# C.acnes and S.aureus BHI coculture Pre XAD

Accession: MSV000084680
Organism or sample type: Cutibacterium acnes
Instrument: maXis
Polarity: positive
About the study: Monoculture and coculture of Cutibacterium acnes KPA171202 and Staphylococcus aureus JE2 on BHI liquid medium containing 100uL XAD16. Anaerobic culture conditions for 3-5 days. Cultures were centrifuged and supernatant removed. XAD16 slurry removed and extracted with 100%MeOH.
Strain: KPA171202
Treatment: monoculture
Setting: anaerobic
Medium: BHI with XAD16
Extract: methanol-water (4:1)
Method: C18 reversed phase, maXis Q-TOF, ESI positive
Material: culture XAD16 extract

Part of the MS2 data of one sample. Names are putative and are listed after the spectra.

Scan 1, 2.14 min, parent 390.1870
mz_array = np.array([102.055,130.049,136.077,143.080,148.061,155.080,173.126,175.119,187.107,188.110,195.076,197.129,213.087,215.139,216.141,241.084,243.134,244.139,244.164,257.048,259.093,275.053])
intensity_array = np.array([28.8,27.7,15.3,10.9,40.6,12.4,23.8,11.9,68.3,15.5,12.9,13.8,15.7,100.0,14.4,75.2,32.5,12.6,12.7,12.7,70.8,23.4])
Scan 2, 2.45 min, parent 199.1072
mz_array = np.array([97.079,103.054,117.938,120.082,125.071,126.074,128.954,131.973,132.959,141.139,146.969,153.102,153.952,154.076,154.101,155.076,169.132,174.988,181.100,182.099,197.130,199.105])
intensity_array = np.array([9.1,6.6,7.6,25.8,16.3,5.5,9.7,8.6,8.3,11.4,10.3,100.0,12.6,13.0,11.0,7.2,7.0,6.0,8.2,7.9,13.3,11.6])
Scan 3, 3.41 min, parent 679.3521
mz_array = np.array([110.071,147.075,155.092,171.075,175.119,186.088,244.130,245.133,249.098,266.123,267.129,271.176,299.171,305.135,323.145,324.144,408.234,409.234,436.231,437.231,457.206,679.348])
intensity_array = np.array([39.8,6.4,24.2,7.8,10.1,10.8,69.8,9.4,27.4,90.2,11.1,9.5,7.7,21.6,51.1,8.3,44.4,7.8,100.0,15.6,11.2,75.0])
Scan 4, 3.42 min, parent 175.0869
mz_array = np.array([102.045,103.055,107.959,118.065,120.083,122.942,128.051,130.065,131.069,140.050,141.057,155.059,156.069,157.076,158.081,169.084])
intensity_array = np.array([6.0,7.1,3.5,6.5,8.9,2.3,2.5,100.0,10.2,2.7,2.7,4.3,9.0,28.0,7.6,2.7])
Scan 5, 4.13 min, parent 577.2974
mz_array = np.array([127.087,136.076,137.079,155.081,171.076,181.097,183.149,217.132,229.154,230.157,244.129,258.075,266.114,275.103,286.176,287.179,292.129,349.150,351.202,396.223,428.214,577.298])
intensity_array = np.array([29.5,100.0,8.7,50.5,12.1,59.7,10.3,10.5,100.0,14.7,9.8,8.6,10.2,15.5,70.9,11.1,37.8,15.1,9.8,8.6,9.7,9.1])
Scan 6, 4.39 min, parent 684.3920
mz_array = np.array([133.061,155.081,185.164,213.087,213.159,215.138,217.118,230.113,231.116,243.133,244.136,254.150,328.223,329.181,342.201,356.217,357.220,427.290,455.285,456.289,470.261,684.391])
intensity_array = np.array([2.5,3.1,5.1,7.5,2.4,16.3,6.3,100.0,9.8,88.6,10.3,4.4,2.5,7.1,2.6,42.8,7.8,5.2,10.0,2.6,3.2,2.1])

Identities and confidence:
1 (390.1870): Ion C16H28N3O8+, likely [M+H]+ of C16H27N3O8; structure open. Class: Polypeptides.
Chance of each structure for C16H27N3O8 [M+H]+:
Ile-Glu-Glu, CCC(C)C(N)C(=O)NC(CCC(=O)O)C(=O)NC(CCC(=O)O)C(=O)O (0.08)
Leu-Glu-Glu, CC(C)CC(N)C(=O)NC(CCC(=O)O)C(=O)NC(CCC(=O)O)C(=O)O (0.08)
something else (0.84)
Peak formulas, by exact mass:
102.055 C4H8NO2+
143.080 C6H11N2O2+
148.061 C5H10NO4+
187.107 C8H15N2O3+
195.076 C9H11N2O3+ loss of C7H17NO5
213.087 C9H13N2O4+ loss of C7H15NO4
215.139 C10H19N2O3+ loss of C6H9NO5
241.084 C13H11N3O2+•
243.134 C11H19N2O4+ loss of C5H9NO4
259.093 C10H15N2O6+ loss of C6H13NO2
2 (199.1072): Ion formula C9H15N2O3+; adduct and structure open.
Peak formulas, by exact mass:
103.054 C8H7+ loss of CH8N2O3
125.071 C6H9N2O+ loss of C3H6O2
153.102 C8H13N2O+ loss of CH2O2
3 (679.3521): Ion C29H47N10O9+, likely [M+H]+ of C29H46N10O9; structure open. Class: Polypeptides.
Chance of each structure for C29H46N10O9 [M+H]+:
CC(C)CC(NC(=O)CNC(=O)C(CCC(N)=O)NC(=O)C(N)Cc1cnc[nH]1)C(=O)N1CCCC1C(=O)NC(CCC(N)=O)C(=O)O (0.46)
CCC(C)C(NC(=O)CNC(=O)C(CCC(N)=O)NC(=O)C(N)Cc1cnc[nH]1)C(=O)N1CCCC1C(=O)NC(CCC(N)=O)C(=O)O (in silico) (0.05)
something else (0.49)
Peak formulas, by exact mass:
110.071 C5H8N3+
155.092 C6H11N4O+
171.075 C7H11N2O3+
175.119 C6H15N4O2+
186.088 C7H12N3O3+
249.098 C11H13N4O3+
266.123 C10H20NO7+
267.129 C8H19N4O6+
271.176 C12H23N4O3+
299.171 C13H23N4O4+
324.144 C16H22NO6+
436.231 C19H30N7O5+
457.206 C19H25N10O4+
679.348 C29H47N10O9+ precursor
4 (175.0869): Ion C10H11N2O+, likely [M+H]+ of C10H10N2O; structure open.
Chance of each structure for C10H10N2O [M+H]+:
2-amino-1-(1H-indol-3-yl)ethanone, NCC(=O)c1c[nH]c2ccccc12 (0.17)
something else (0.83)
Peak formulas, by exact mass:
103.055 C8H7+ loss of C2H4N2O
118.065 C8H8N+ loss of C2H3NO
130.065 C9H8N+ loss of CH3NO
157.076 C10H9N2+ loss of H2O
5 (577.2974): Ion C27H41N6O8+, likely [M+H]+ of C27H40N6O8; structure open. Class: Polypeptides.
Peak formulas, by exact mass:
127.087 C6H11N2O+
136.076 C8H10NO+
155.081 C7H11N2O2+
171.076 C7H11N2O3+
181.097 C9H13N2O2+
183.149 C10H19N2O+
217.132 C13H17N2O+
229.154 C11H21N2O3+
244.129 C10H18N3O4+
258.075 C14H12NO4+
266.114 C12H16N3O4+
275.103 C14H15N2O4+
286.176 C13H24N3O4+
292.129 C14H18N3O4+
349.150 C16H21N4O5+
396.223 C18H30N5O5+ loss of C9H11NO3
428.214 C18H30N5O7+ loss of C9H11NO
577.298 C27H41N6O8+ precursor
6 (684.3920): Ion C31H54N7O10+, likely [M+H]+ of C31H53N7O10; structure open. Class: Carboxylic acids and derivatives.
Peak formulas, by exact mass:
185.164 C10H21N2O+
213.087 C9H13N2O4+
215.138 C10H19N2O3+
217.118 C9H17N2O4+
230.113 C9H16N3O4+
243.133 C11H19N2O4+
254.150 C12H20N3O3+
356.217 C17H30N3O5+
684.391 C31H54N7O10+ precursor
